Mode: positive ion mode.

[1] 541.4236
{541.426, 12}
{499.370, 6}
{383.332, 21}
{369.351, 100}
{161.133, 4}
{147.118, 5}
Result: Ion formula C35H57O4+; adduct and structure open. Class: Steroids and steroid derivatives. Estimated probability 0.98. Observed at 5.4 min.
Annotated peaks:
- 541.426 = C35H57O4+ precursor
- 383.332 = C27H43O+
- 369.351 = C27H45+
- 161.133 = C12H17+
- 147.118 = C11H15+

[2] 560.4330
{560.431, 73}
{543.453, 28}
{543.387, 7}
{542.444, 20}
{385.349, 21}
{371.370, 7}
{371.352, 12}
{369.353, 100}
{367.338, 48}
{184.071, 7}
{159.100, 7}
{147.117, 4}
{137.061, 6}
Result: Unknown. Observed at 5.6 min.

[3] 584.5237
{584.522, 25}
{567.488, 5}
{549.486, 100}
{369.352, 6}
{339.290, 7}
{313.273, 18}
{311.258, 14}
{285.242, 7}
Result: Likely formula C35H66O5 ([M+NH4]+, ion C35H70NO5+). Class: Glycerolipids. Estimated probability 0.98. Observed at 7.5 min.
Annotated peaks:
- 584.522 = C35H70NO5+ precursor
- 549.486 = C35H65O4+ (H2O + NH3 lost)
- 339.290 = C21H39O3+
- 313.273 = C19H37O3+
- 311.258 = C19H35O3+
- 285.242 = C17H33O3+

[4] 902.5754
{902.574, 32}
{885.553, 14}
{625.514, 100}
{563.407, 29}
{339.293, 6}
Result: [M+NH4]+ of PI 38:5, C47H81O13P (rule-based lipid annotation). Observed at 5.4 min.
Annotated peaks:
- 902.574 = C47H85NO13P+ precursor
- 885.553 = C47H82O13P+ (NH3 lost)
- 563.407 = C30H60O7P+

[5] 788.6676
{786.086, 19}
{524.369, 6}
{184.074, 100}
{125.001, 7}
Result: Likely formula C44H87N2O6P ([M+NH4]+, ion C44H91N3O6P+). Class: Sphingolipids. Estimated probability 0.92. Observed at 7.3 min.
Annotated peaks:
- 184.074 = C5H15NO4P+
- 125.001 = C2H6O4P+

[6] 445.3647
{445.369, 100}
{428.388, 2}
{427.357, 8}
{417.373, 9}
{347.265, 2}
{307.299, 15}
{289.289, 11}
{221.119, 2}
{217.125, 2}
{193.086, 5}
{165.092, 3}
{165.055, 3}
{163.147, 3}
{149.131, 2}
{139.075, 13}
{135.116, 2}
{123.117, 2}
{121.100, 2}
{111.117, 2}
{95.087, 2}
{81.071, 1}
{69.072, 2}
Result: Ion formula C29H49O3+; adduct and structure open. Estimated probability 0.98. Observed at 6.8 min.
Annotated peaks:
- 445.369 = C29H49O3+ precursor
- 427.357 = C29H47O2+ (H2O lost)
- 417.373 = C28H49O2+ (CO lost)
- 307.299 = C21H39O+
- 289.289 = C21H37+
- 193.086 = C11H13O3+
- 165.092 = C10H13O2+
- 165.055 = C9H9O3+
- 139.075 = C8H11O2+
- 123.117 = C9H15+
- 111.117 = C8H15+
- 95.087 = C7H11+

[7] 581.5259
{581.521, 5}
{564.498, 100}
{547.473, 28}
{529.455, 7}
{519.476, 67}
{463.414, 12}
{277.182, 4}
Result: Level 4: C35H69N2O4+. Observed at 6.2 min.
Annotated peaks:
- 581.521 = C35H69N2O4+ precursor
- 564.498 = C35H66NO4+ (NH3 lost)
- 519.476 = C34H63O3+ (CH6N2O lost)
- 463.414 = C30H55O3+

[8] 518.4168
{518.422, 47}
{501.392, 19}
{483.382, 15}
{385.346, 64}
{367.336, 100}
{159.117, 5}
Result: Likely formula C32H52O4 ([M+NH4]+, ion C32H56NO4+). Class: Steroids and steroid derivatives. Estimated probability 0.98. Observed at 5.4 min.
Annotated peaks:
- 518.422 = C32H56NO4+ precursor
- 501.392 = C32H53O4+ (NH3 lost)
- 483.382 = C32H51O3+ (H2O + NH3 lost)
- 385.346 = C27H45O+
- 367.336 = C27H43+
- 159.117 = C12H15+

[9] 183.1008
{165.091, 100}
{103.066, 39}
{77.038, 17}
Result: Likely formula C10H14O3 ([M+H]+, ion C10H15O3+). Estimated probability 0.90. Observed at 7.5 min.
Annotated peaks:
- 165.091 = C10H13O2+ (H2O lost)
- 77.038 = C6H5+
Possible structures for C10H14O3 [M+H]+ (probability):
- spiro[1,3-dioxolane-2,5'-bicyclo[4.2.0]octane]-2'-one, O=C1CCC2(OCCO2)C2CCC12, p=0.22
- 1-(3,4-dimethoxyphenyl)ethanol, COc1ccc(C(C)O)cc1OC, p=0.05
- none of these, p=0.73

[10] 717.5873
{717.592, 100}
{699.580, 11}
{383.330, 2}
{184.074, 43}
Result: [M+H]+ of SM 35:1;O2, C40H81N2O6P (rule-based lipid annotation). Observed at 5.7 min.
Annotated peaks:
- 717.592 = C40H82N2O6P+ precursor
- 699.580 = C40H80N2O5P+ (H2O lost)
- 383.330 = C27H43O+
- 184.074 = C5H15NO4P+

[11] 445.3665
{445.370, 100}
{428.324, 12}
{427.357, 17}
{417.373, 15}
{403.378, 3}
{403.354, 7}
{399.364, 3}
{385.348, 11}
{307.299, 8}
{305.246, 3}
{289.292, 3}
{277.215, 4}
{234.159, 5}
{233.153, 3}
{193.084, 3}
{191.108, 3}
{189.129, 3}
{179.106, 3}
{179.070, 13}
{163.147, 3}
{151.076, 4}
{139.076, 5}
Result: Tentative composition C29H49O3+. Estimated probability 0.71. Observed at 5.0 min.
Annotated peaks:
- 445.370 = C29H49O3+ precursor
- 427.357 = C29H47O2+ (H2O lost)
- 417.373 = C28H49O2+ (CO lost)
- 399.364 = C28H47O+ (CH2O2 lost)
- 385.348 = C27H45O+ (C2H4O2 lost)
- 307.299 = C21H39O+
- 305.246 = C20H33O2+
- 277.215 = C18H29O2+
- 233.153 = C15H21O2+
- 179.106 = C11H15O2+
- 179.070 = C10H11O3+
- 151.076 = C9H11O2+
- 139.076 = C8H11O2+

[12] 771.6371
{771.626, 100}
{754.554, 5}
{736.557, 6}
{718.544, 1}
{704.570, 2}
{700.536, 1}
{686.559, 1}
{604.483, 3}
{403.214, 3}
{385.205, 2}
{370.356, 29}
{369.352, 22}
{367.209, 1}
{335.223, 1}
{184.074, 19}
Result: sphingomyelin; SM 39:2;O2; C44H87N2O6P; [M+H]+. Only the total of carbons and double bonds is known. Observed at 7.1 min.
Annotated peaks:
- 369.352 = C27H45+
- 184.074 = C5H15NO4P+

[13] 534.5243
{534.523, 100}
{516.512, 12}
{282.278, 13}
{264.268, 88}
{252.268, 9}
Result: Ion formula C35H68NO2+; adduct and structure open. Class: Sphingolipids. Estimated probability 1.00. Observed at 7.1 min.
Annotated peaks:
- 534.523 = C35H68NO2+ precursor
- 516.512 = C35H66NO+ (H2O lost)
- 282.278 = C18H36NO+
- 264.268 = C18H34N+
- 252.268 = C17H34N+

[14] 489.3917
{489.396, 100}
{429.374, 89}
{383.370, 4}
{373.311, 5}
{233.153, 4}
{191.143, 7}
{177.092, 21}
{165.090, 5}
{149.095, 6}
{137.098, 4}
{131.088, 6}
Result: Ion formula C31H53O4+; adduct and structure open. Estimated probability 0.98. Observed at 5.7 min.
Annotated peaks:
- 489.396 = C31H53O4+ precursor
- 429.374 = C29H49O2+ (C2H4O2 lost)
- 383.370 = C28H47+
- 373.311 = C25H41O2+
- 233.153 = C15H21O2+
- 191.143 = C13H19O+
- 177.092 = C11H13O2+
- 149.095 = C10H13O+

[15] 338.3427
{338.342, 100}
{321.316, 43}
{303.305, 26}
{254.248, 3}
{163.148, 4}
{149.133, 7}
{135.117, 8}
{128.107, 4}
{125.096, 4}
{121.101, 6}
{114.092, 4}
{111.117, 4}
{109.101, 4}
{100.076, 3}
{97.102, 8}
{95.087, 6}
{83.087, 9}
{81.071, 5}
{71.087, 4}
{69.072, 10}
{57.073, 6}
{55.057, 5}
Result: Ion formula C22H44NO+; adduct and structure open. Class: Fatty Acyls. Estimated probability 1.00. Observed at 4.6 min.
Annotated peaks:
- 338.342 = C22H44NO+ precursor
- 321.316 = C22H41O+ (NH3 lost)
- 303.305 = C22H39+ (H2O + NH3 lost)
- 254.248 = C16H32NO+ (C6H12 lost)
- 163.148 = C12H19+
- 149.133 = C11H17+
- 135.117 = C10H15+
- 128.107 = C7H14NO+
- 125.096 = C8H13O+
- 121.101 = C9H13+
- 114.092 = C6H12NO+
- 111.117 = C8H15+
- 109.101 = C8H13+
- 100.076 = C5H10NO+
- 97.102 = C7H13+
- 95.087 = C7H11+

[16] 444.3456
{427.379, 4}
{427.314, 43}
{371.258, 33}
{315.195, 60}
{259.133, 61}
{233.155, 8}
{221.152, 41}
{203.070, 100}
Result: Likely formula C28H42O3 ([M+NH4]+, ion C28H46NO3+). Estimated probability 0.91. Observed at 3.9 min.
Annotated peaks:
- 371.258 = C24H35O3+ (C4H11N lost)
- 315.195 = C20H27O3+
- 259.133 = C16H19O3+
- 233.155 = C15H21O2+
- 203.070 = C12H11O3+
Possible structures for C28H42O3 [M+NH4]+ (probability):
- CC(C)(C)c1cc(Oc2cc(C(C)(C)C)cc(C(C)(C)C)c2O)c(O)c(C(C)(C)C)c1, p=0.25
- CC(C)(C)c1cc(Oc2cc(C(C)(C)C)c(O)c(C(C)(C)C)c2)cc(C(C)(C)C)c1O, p=0.21
- CC(C)(C)c1cc(Oc2cc(C(C)(C)C)c(O)cc2C(C)(C)C)c(C(C)(C)C)cc1O, p=0.06
- CC(C)(C)c1cc(O)cc(C(C)(C)C)c1Oc1c(C(C)(C)C)cc(O)cc1C(C)(C)C, p=0.05
- CC(C)(C)c1c(O)ccc(Oc2ccc(O)c(C(C)(C)C)c2C(C)(C)C)c1C(C)(C)C, p=0.03
- none of these, p=0.40

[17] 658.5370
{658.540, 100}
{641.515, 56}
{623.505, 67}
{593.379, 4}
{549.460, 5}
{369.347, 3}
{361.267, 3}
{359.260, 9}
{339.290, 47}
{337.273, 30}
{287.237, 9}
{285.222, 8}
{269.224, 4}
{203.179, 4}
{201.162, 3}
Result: Level 3: DG 38:6 | C41H68O5 | [M+NH4]+. Observed at 7.3 min.
Annotated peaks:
- 658.540 = C41H72NO5+ precursor
- 641.515 = C41H69O5+ (NH3 lost)
- 623.505 = C41H67O4+ (H2O + NH3 lost)
- 359.260 = C23H35O3+
- 339.290 = C21H39O3+
- 337.273 = C21H37O3+
- 287.237 = C20H31O+
- 285.222 = C20H29O+
- 203.179 = C15H23+

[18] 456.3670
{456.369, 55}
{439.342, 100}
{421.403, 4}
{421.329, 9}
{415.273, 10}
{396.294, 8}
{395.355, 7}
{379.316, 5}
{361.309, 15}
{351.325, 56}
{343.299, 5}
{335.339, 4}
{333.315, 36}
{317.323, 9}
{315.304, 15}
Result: Likely formula C26H46O5 ([M+NH4]+, ion C26H50NO5+). Estimated probability 0.97. Observed at 4.1 min.
Annotated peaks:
- 456.369 = C26H50NO5+ precursor
- 439.342 = C26H47O5+ (NH3 lost)
- 395.355 = C25H47O3+ (CH3NO2 lost)
- 361.309 = C24H41O2+ (C2H9NO3 lost)
- 351.325 = C23H43O2+
- 343.299 = C24H39O+
- 333.315 = C23H41O+
- 317.323 = C23H41+
- 315.304 = C23H39+
Possible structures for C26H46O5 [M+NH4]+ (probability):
- CCCCCCCCCCCCCCCCCC=C1CC(CO)(COC(C)=O)OC1=O, p=0.46
- none of these, p=0.54

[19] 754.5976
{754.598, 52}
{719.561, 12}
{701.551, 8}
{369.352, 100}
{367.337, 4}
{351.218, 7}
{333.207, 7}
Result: Likely formula C47H76O6 ([M+NH4]+, ion C47H80NO6+). Class: Steroids and steroid derivatives. Estimated probability 1.00. Observed at 6.8 min.
Annotated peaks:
- 754.598 = C47H80NO6+ precursor
- 719.561 = C47H75O5+ (H2O + NH3 lost)
- 701.551 = C47H73O4+ (2 H2O + NH3 lost)
- 369.352 = C27H45+
- 367.337 = C27H43+
- 351.218 = C20H31O5+
- 333.207 = C20H29O4+
Possible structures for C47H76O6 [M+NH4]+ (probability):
- CCCCCC(C=CC1C2CC(OO2)C1CC=CCCCC(=O)OC1CCC2(C)C(=CCC3C2CCC2(C)C(C(C)CCCC(C)C)CCC32)C1)OO, p=0.09
- CCCCCC(O)C=CC1C(=O)CC(O)C1CC(=O)CCCCC(=O)OC1CCC2(C)C(=CCC3C2CCC2(C)C(C(C)CCCC(C)C)CCC32)C1 (in silico), p=0.08
- CCCCCC=CCC(C=CC1C2CC(OO2)C1CCCC(=O)OC1CCC2(C)C(=CCC3C2CCC2(C)C(C(C)CCCC(C)C)CCC32)C1)OO, p=0.06
- CCCCCC=CC=CC1CC(C(CC=CCCCC(=O)OC2CCC3(C)C(=CCC4C3CCC3(C)C(C(C)CCCC(C)C)CCC43)C2)OO)OO1, p=0.04
- none of these, p=0.73

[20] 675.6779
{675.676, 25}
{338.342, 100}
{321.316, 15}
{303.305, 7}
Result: Ion formula C44H87N2O2+; adduct and structure open. Class: Fatty Acyls. Estimated probability 0.98. Observed at 4.5 min.
Annotated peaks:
- 675.676 = C44H87N2O2+ precursor
- 338.342 = C22H44NO+
- 321.316 = C22H41O+
- 303.305 = C22H39+

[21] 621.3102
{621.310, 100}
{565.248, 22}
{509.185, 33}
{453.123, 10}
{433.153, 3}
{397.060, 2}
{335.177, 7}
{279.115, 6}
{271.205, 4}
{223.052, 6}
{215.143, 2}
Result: Likely formula C33H50O7P2 ([M+H]+, ion C33H51O7P2+). Estimated probability 0.94. Observed at 4.7 min.
Annotated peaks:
- 621.310 = C33H51O7P2+ precursor
- 565.248 = C29H43O7P2+ (C4H8 lost)
- 509.185 = C25H35O7P2+
- 453.123 = C21H27O7P2+
- 433.153 = C19H31O7P2+
- 397.060 = C17H19O7P2+
- 279.115 = C15H20O3P+
- 271.205 = C19H27O+
- 223.052 = C11H12O3P+
- 215.143 = C15H19O+
Possible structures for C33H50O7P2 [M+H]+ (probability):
- CC(C)(C)c1ccc(OP2OCC3(CO2)COP(=O)(Oc2ccc(C(C)(C)C)cc2C(C)(C)C)OC3)c(C(C)(C)C)c1, p=0.30
- CC(C)(C)c1ccc(OP2(=O)OCC3(CO2)COP(=O)(c2ccc(C(C)(C)C)cc2C(C)(C)C)OC3)c(C(C)(C)C)c1 (in silico), p=0.04
- none of these, p=0.66

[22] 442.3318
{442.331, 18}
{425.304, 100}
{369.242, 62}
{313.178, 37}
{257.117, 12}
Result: Ion formula C28H44NO3+; adduct and structure open. Estimated probability 0.98. Observed at 5.1 min.
Annotated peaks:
- 442.331 = C28H44NO3+ precursor
- 425.304 = C28H41O3+ (NH3 lost)
- 369.242 = C24H33O3+ (C4H11N lost)
- 313.178 = C20H25O3+
- 257.117 = C16H17O3+

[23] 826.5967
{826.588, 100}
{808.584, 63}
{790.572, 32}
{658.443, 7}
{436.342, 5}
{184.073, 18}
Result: No confident match or formula. Observed at 3.9 min.

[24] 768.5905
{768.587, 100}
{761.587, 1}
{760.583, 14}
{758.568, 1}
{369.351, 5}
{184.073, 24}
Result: [M+H]+ of PC O-36:4, C44H82NO7P (rule-based lipid annotation). Observed at 6.7 min.
Annotated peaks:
- 768.587 = C44H83NO7P+ precursor
- 369.351 = C27H45+
- 184.073 = C5H15NO4P+

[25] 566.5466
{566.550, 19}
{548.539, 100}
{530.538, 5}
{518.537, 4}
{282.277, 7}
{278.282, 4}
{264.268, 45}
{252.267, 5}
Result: C36H71NO3, seen as [M+H]+: Cer 18:1;O2/18:0. Observed at 7.5 min.
Annotated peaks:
- 566.550 = C36H72NO3+ precursor
- 548.539 = C36H70NO2+ (H2O lost)
- 264.268 = C18H34N+

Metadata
Species: Rattus norvegicus
Sample metadata: time: 52 weeks of diet; treatment: caloric restriction 40%; genotype: low capacity runner; material: plasma; method: reversed phase LC-QTOF; feeding state: Fast
Study: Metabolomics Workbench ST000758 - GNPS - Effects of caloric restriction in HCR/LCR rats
